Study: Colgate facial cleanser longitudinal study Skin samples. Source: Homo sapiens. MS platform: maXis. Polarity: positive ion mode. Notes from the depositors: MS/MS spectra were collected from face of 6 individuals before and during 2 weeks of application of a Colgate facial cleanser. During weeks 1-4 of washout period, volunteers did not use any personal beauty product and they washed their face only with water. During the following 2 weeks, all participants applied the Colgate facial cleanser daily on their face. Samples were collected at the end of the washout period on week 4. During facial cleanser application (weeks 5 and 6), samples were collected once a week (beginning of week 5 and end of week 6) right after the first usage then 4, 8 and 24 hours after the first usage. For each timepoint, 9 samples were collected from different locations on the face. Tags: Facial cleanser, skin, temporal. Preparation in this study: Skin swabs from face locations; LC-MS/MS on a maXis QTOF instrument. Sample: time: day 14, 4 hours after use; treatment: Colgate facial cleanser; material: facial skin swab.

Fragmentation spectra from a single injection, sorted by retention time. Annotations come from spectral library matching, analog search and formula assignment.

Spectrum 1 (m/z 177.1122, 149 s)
Large | 159.1014 [C8H15O3+], 85.0638 [C5H9O+]
Medium | 160.1039, 177.1145, 86.0596, 103.0742 [C5H11O2+]
What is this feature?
Ion formula C8H17O4+; adduct and structure open. Likely class: Glycerolipids. May be an in-source fragment. (p = 1.00)

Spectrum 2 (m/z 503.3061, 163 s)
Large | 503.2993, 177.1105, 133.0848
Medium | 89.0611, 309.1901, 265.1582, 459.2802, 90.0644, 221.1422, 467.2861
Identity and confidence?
Unassigned.

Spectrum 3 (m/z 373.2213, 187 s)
Large | 211.1683 [C13H23O2+]
Medium | 109.1021 [C8H13+], 193.1542, 89.0594 [C4H9O2+], 160.1326, 194.1610, 212.1733, 175.1438, 135.1166 [C10H15+], 284.1835
Identity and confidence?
C19H33O7+; most likely C19H32O7 as [M+H]+. No structure assigned. Likely class: Fatty Acyls. (p = 0.92)

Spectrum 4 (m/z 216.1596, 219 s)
Large | 170.1174 [C9H16NO2+], 216.1628
Medium | 152.1069 [C9H14NO+], 184.1332 [C10H18NO2+], 86.0583, 197.0929, 83.0474, 197.1416, 199.1312 [C11H19O3+], 181.0502
Identity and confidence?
C11H22NO3+; most likely C11H21NO3 as [M+H]+. No structure assigned. (p = 0.94).
Candidates for C11H21NO3 [M+H]+, with the chance of each: Ethyl 3-(N-butylacetamido)propionate, CCCCN(CCC(=O)OCC)C(C)=O 13%; GABA-C7:0, CCCCCCC(=O)NCCCC(=O)O (in silico) 8%; 6-(2-methylbutylamino)-6-oxohexanoic acid, CCC(C)CNC(=O)CCCCC(=O)O 3%; something else 76%

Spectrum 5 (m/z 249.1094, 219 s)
Large | 249.1094 [precursor]
Medium | 109.1019 [C8H13+], 190.1051
Best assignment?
Ion formula C12H18NaO4+; adduct and structure open. This ion alone may not settle the call. (p = 0.95)

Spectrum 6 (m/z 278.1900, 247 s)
Large | 278.1908 [precursor]
Medium | 233.1333 [C18H17+]
Small | 191.0868 [C15H11+], 117.0703 [C9H9+], 105.0704 [C8H9+], 218.1098, 205.1009 [C16H13+ from *C=C1c2ccccc2CCc2ccccc21], 91.0545 [C7H7+ benzyl/tropylium], 234.1377, 179.0854 [C14H11+]
Annotation?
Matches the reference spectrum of Amitriptyline. Formula C20H23N, ion [M+H]+, structure CN(C)CCC=C1c2ccccc2CCc2ccccc21. (Dibenzocycloheptenes)

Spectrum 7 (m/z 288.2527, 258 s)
Large | 252.2301 [C16H30NO+], 270.2420 [C16H32NO2+]
Medium | 253.2377, 288.2491, 222.2215 [C15H28N+], 234.2216 [C16H28N+], 235.1997, 169.1579 [C11H21O+]
Small | 123.1171 [C9H15+], 254.2184
What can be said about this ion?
C16H34NO3+; most likely C16H33NO3 as [M+H]+. No structure assigned. (p = 0.96)

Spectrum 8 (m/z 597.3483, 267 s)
Large | 255.2319 [C16H31O2+]
Medium | 256.2341, 237.2219 [C16H29O+], 273.2438 [C16H33O3+], 219.2114 [C16H27+], 163.0610 [C6H11O5+]
Small | 325.1161, 238.2242, 168.1060, 171.1321
What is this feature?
C28H53O13+; most likely C28H52O13 as [M+H]+. No structure assigned. (p = 0.96)

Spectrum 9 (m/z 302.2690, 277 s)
Large | 266.2482 [C17H32NO+], 302.2704 [precursor]
Medium | 284.2578 [C17H34NO2+], 267.2508, 236.2384 [C16H30N+], 264.2317, 183.1739 [C12H23O+], 248.2364 [C17H30N+]
Small | 237.2413, 285.2611
Annotation?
Ion formula C17H36NO3+; adduct and structure open. (p = 1.00)

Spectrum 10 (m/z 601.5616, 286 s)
Large | 301.2847 [C17H37N2O2+], 240.2317 [C15H30NO+]
Medium | 302.2894, 241.2328, 290.2667
Small | 207.1915, 314.1909, 211.1679, 313.1813, 357.1724
Annotation?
Ion formula C34H73N4O4+; adduct and structure open. (p = 0.91)

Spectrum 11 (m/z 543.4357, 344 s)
Large | 272.2222 [C15H30NO3+]
Medium | 273.2249, 90.0546 [C3H8NO2+]
Small | 183.1733
Identity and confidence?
Ion formula C30H59N2O6+; adduct and structure open. Likely class: Carboxylic acids and derivatives. (p = 0.99)

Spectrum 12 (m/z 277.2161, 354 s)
Large | 277.2166 [precursor]
Medium | 195.1365 [C12H19O2+], 109.1021 [C8H13+]
Small | 135.1172 [C10H15+], 145.0991, 95.0847 [C7H11+], 163.1482 [C12H19+], 259.2030, 149.1339, 217.1985
What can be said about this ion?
Ion formula C18H29O2+; adduct and structure open. (p = 1.00)

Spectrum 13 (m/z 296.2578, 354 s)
Large | 296.2567 [precursor], 279.2294 [C18H31O2+]
Medium | 109.1025, 170.1186 [C9H16NO2+], 113.0964 [C7H13O+], 261.2256, 266.2846, 135.1159 [C10H15+], 93.0670, 237.2171
Identity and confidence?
Ion formula C18H34NO2+; adduct and structure open. (p = 0.98)

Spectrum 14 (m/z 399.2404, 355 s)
Large | 319.2845 [C18H39O4+], 296.2951
Medium | 151.0974 [C6H15O4+], 320.2897, 297.3012, 133.0862 [C6H13O3+]
Small | 89.0609 [C4H9O2+], 257.2491, 321.2931, 341.3025
Identity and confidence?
C18H39O7S+; most likely C18H38O7S as [M+H]+. No structure assigned. Likely class: Organic sulfuric acids and derivatives. (p = 0.95).
Candidates for C18H38O7S [M+H]+, with the chance of each: 2-[2-(2-dodecoxyethoxy)ethoxy]ethyl hydrogen sulfate, CCCCCCCCCCCCOCCOCCOCCOS(=O)(=O)O 50%; something else 50%

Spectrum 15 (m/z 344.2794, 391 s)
Large | 106.0494 [C3H8NO3+], 344.2807 [precursor], 117.0544 [C5H9O3+]
Medium | 324.3273, 326.2679 [C19H36NO3+], 239.2394, 155.1456, 325.2697, 325.3257, 283.1538
What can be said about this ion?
Ion formula C19H38NO4+; adduct and structure open. Likely class: Carboxylic acids and derivatives. (p = 0.98)

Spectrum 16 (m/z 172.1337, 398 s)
Large | 172.1322 [precursor], 155.1058 [C9H15O2+], 109.0999 [C8H13+]
Medium | 118.0717, 154.1318, 154.0910
Which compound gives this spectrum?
Ion formula C9H18NO2+; adduct and structure open. (p = 0.98)

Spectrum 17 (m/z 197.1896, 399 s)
Large | 95.0852 [C7H11+]
Medium | 197.1914 [precursor], 110.1078, 111.1253, 97.1024, 123.1195, 109.0997 [C8H13+], 98.1029
What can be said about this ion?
Ion formula C13H25O+; adduct and structure open. (p = 1.00)

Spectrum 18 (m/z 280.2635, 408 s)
Large | 280.2630 [precursor], 263.2364 [C18H31O+]
Medium | 245.2253 [C18H29+], 264.2395, 95.0861 [C7H11+]
Small | 170.1540 [C10H20NO+], 165.1641 [C12H21+], 109.1016 [C8H13+], 246.2303, 97.1021 [C7H13+]
Annotation?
Ion formula C18H34NO+; adduct and structure open. (p = 1.00)

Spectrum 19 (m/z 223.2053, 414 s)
Large | 223.2053 [precursor]
Medium | 205.1951 [C15H25+], 95.0859 [C7H11+], 109.1002 [C8H13+], 206.1981, 123.1195
Small | 149.1303, 127.1214, 163.0579, 155.9760
Best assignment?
Ion formula C15H27O+; adduct and structure open. (p = 1.00).
Candidates for C15H26O [M+H]+, with the chance of each: Bisabolol, CC(C)=CCCC(C)(O)C1CC=C(C)CC1 25%; nerolidol, C=CC(C)(O)CCC=C(C)CCC=C(C)C 14%; something else 61%

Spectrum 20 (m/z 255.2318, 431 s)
Large | 237.2204 [C16H29O+], 219.2101 [C16H27+], 255.2304 [precursor]
Medium | 238.2236, 135.1163 [C10H15+], 163.1487, 153.1284 [C10H17O+], 167.1428 [C11H19O+], 139.1120 [C9H15O+], 125.0962 [C8H13O+]
What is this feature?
C16H30O2, [M+H]+: FA 16:1 or an isomer (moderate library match). (fatty acid)

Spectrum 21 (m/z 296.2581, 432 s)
Large | 237.2212 [C16H29O+], 255.2317 [C16H31O2+], 219.2099 [C16H27+]
Medium | 256.2365, 238.2267, 129.0909 [C7H13O2+], 149.1312 [C11H17+], 220.2124, 163.1474 [C12H19+], 177.1637 [C13H21+]
Which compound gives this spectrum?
Ion formula C18H34NO2+; adduct and structure open. This ion alone may not settle the call. (p = 0.98)

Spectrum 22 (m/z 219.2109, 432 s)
Large | 219.2115 [precursor]
Medium | 95.0866 [C7H11+], 121.1014 [C9H13+], 149.1333 [C11H17+], 163.1530, 135.1168 [C10H15+], 107.0836
Small | 93.0690 [C7H9+], 123.1129, 109.0995
Best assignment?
Ion formula C16H27+; adduct and structure open. (p = 1.00)

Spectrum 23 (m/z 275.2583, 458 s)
Large | 257.2457 [C16H33O2+]
Medium | 258.2566, 184.0532, 177.1659, 237.2155, 259.2429, 221.1157
What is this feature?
Ion formula C16H35O3+; adduct and structure open. May be an in-source fragment. (p = 0.94)

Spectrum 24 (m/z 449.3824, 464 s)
Large | 449.3827 [precursor], 239.1473 [C10H23O6+]
Medium | 133.0849, 89.0601, 299.2948 [C19H39O2+], 111.1174 [C8H15+], 177.1137, 195.1243, 151.0975 [C6H15O4+]
Small | 255.2648
Identity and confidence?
Ion formula C25H53O6+; adduct and structure open. Likely class: Organooxygen compounds. (p = 0.99)

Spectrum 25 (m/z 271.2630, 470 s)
Large | 271.2639 [precursor]
Small | 109.1002 [C8H13+], 95.0844 [C7H11+], 117.0911 [C6H13O2+], 101.0596 [C5H9O2+], 83.0858 [C6H11+], 125.0931, 215.1978, 256.2411, 269.2450
What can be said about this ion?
Ion formula C17H35O2+; adduct and structure open. Likely class: Fatty Acyls. (p = 0.99).
Candidates for C17H34O2 [M+H]+, with the chance of each: Methyl hexadecanoate, CCCCCCCCCCCCCCCC(=O)OC 25%; something else 75%

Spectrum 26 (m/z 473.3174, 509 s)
Large | 361.1933 [C21H30O3P+], 473.3191 [precursor], 249.0679, 305.1313 [C17H22O3P+], 417.2542 [C25H38O3P+]
Medium | 362.1966, 418.2635, 306.1328
Small | 250.0714, 173.0352
Which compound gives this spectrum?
C29H46O3P+; most likely C29H45O3P as [M+H]+. No structure assigned. Likely class: Benzene and substituted derivatives. (p = 0.94).
Candidates for C29H45O3P [M+H]+, with the chance of each: CC(C)(C)c1ccc(OP(C)(=O)Oc2ccc(C(C)(C)C)cc2C(C)(C)C)c(C(C)(C)C)c1 25%; bis(2,4-ditert-butylphenyl) methyl phosphite, COP(Oc1ccc(C(C)(C)C)cc1C(C)(C)C)Oc1ccc(C(C)(C)C)cc1C(C)(C)C 14%; Cc1cc(C(C)(C)C)c(OP(O)Oc2ccc(C(C)(C)C)cc2C(C)(C)C)c(C(C)(C)C)c1 11%; something else 50%

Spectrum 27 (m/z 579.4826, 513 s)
Large | 579.4808 [precursor], 327.2014 [C14H31O8+], 133.0862, 177.1137
Medium | 221.1378, 341.3408 [C22H45O2+], 385.3623, 89.0588, 283.1766 [C12H27O7+], 328.2069
Annotation?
C32H67O8+; most likely C32H66O8 as [M+H]+. No structure assigned. Likely class: Organooxygen compounds. (p = 0.92).
Candidates for C32H66O8 [M+H]+, with the chance of each: CCCCCCCCCCCCCCCCCCOCCOCCOCCOCCOCCOCCOCCO 40%; something else 60%

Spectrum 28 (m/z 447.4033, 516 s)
Large | 447.4044 [precursor], 195.1216 [C8H19O5+]
Medium | 133.0841, 177.1128, 89.0591, 429.4095
Small | 90.0642, 253.2911, 161.1391, 134.0888
Which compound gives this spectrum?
C26H55O5+; most likely C26H54O5 as [M+H]+. No structure assigned. Likely class: Organooxygen compounds. (p = 0.94).
Candidates for C26H54O5 [M+H]+, with the chance of each: 2-[2-[2-(2-octadecoxyethoxy)ethoxy]ethoxy]ethanol, CCCCCCCCCCCCCCCCCCOCCOCCOCCOCCO 38%; 1-[2-[2-[2-(2-octoxyethoxy)ethoxy]ethoxy]ethoxy]decane, CCCCCCCCCCOCCOCCOCCOCCOCCCCCCCC 6%; 1-[2-[2-[2-(2-hexoxyethoxy)ethoxy]ethoxy]ethoxy]dodecane, CCCCCCCCCCCCOCCOCCOCCOCCOCCCCCC 5%; 1-[2-[2-[2-(2-pentoxyethoxy)ethoxy]ethoxy]ethoxy]tridecane, CCCCCCCCCCCCCOCCOCCOCCOCCOCCCCC 4%; something else 47%

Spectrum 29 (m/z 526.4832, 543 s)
Large | 236.2365 [C16H30N+], 508.4707 [C32H62NO3+], 490.4622 [C32H60NO2+], 224.2331, 509.4689, 254.2457 [C16H32NO+], 211.1370, 251.2449
Medium | 99.0507, 252.2701 [C17H34N+]
Best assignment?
Ion formula C32H64NO4+; adduct and structure open. Likely class: Sphingolipids. (p = 0.98)

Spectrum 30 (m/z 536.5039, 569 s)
Large | 264.2693 [C18H34N+], 518.4962 [C34H64NO2+], 282.2756
Medium | 519.4969, 262.2461, 299.3145, 252.2663 [C17H34N+], 520.4869, 283.2751, 265.2832
What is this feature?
Fragments are those of a ceramide. Mass fits Cer 18:1;O2/16:1, C34H65NO3, as [M+H]+. Double-bond positions are not determined.

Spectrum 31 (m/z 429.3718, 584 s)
Large | 429.3724 [precursor], 165.0899 [C10H13O2+]
Medium | 177.0909 [C11H13O2+], 205.1229 [C13H17O2+], 166.0989
Small | 175.1090, 179.1038, 173.1309 [C13H17+], 191.1057 [C12H15O2+], 234.1633
Best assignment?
Ion formula C29H49O2+; adduct and structure open. (p = 0.97)
